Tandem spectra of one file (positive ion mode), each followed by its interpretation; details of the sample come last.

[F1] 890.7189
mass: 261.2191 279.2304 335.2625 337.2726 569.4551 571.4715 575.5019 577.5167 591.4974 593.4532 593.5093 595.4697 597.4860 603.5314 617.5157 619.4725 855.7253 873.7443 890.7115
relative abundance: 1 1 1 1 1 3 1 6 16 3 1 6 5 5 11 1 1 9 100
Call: Level 3: TG 54:9 | C57H92O6 | [M+NH4]+. Retention time: 573 s.

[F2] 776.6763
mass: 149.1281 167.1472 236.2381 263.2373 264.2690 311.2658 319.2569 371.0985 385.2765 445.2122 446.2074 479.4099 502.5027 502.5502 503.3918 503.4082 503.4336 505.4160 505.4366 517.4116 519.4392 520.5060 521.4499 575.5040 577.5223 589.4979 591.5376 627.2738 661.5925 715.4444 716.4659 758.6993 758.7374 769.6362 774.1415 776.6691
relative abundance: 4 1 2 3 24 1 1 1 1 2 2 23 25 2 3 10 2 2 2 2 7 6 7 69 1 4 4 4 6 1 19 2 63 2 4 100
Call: Fragment formulas: 575.5040 C37H67O4+, 264.2690 C18H34N+. The ion is best explained as C48H90NO6+. Retention time: 578 s.

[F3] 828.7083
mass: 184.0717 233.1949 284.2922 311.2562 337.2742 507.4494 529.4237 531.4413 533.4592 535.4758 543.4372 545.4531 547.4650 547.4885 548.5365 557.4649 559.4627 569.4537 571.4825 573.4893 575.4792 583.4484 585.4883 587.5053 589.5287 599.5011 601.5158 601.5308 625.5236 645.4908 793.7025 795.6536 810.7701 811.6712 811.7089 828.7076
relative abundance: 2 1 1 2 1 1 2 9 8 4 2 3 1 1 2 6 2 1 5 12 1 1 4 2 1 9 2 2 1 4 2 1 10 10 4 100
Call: The ion is C52H94NO6+. Class: Glycerolipids. Retention time: 581 s.

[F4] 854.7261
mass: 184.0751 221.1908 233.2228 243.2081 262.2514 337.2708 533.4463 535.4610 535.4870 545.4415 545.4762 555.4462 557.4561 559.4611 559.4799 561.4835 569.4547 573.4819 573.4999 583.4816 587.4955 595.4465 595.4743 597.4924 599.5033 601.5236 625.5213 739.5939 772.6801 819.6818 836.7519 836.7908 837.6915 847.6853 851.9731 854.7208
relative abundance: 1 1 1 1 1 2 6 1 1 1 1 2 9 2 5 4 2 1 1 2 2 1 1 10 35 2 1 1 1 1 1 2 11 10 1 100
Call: Fragment formulas: 599.5033 C39H67O4+, 597.4924 C39H65O4+, 569.4547 C37H61O4+, 557.4561 C36H61O4+. Lipid: TG 51:6 (C54H92O6, [M+NH4]+). Retention time: 589 s.

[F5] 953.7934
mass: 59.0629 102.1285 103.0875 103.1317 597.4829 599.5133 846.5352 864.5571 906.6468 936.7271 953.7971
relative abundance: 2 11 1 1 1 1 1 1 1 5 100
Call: The ion is C59H105N2O7+. This ion alone may not settle the call. Retention time: 592 s.

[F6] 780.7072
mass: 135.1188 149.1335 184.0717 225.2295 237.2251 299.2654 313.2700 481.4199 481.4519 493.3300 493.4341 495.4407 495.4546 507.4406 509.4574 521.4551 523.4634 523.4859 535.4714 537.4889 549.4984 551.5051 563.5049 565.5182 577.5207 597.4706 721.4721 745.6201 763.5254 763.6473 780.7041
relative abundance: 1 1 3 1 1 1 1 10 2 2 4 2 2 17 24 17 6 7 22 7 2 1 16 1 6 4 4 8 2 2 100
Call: The ion is C48H94NO6+. Class: Glycerolipids. Retention time: 601 s.

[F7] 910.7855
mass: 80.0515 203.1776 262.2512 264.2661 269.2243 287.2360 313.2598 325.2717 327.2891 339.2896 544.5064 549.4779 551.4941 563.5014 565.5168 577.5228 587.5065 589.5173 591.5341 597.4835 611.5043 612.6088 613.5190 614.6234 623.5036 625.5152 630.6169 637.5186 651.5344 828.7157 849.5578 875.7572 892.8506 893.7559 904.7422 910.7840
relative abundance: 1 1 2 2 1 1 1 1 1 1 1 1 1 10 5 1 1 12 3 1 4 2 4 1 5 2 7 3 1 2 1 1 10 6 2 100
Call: The ion is C58H104NO6+. Class: Glycerolipids. Retention time: 623 s.

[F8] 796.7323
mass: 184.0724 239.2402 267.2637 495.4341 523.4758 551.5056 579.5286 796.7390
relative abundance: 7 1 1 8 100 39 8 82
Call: C49H98NO6+; most likely C49H94O6 as [M+NH4]+. No structure assigned. Class: Glycerolipids. Retention time: 623 s.

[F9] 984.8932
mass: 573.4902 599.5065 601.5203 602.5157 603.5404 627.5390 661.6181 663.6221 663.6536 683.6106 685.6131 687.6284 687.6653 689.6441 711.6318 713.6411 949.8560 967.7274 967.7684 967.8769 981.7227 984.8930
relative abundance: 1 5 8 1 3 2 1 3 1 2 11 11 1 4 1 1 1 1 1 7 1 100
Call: Peaks explained: 687.6284 C45H83O4+, 685.6131 C45H81O4+, 601.5203 C39H69O4+. The ion is C63H118NO6+. Class: Glycerolipids. Retention time: 677 s.

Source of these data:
Sample origin: Homo sapiens
This injection: clinical group: control; material: plasma
Study: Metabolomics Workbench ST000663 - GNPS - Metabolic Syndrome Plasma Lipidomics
Keywords: Metabolomics Workbench, ST000663, MS analysis
MassIVE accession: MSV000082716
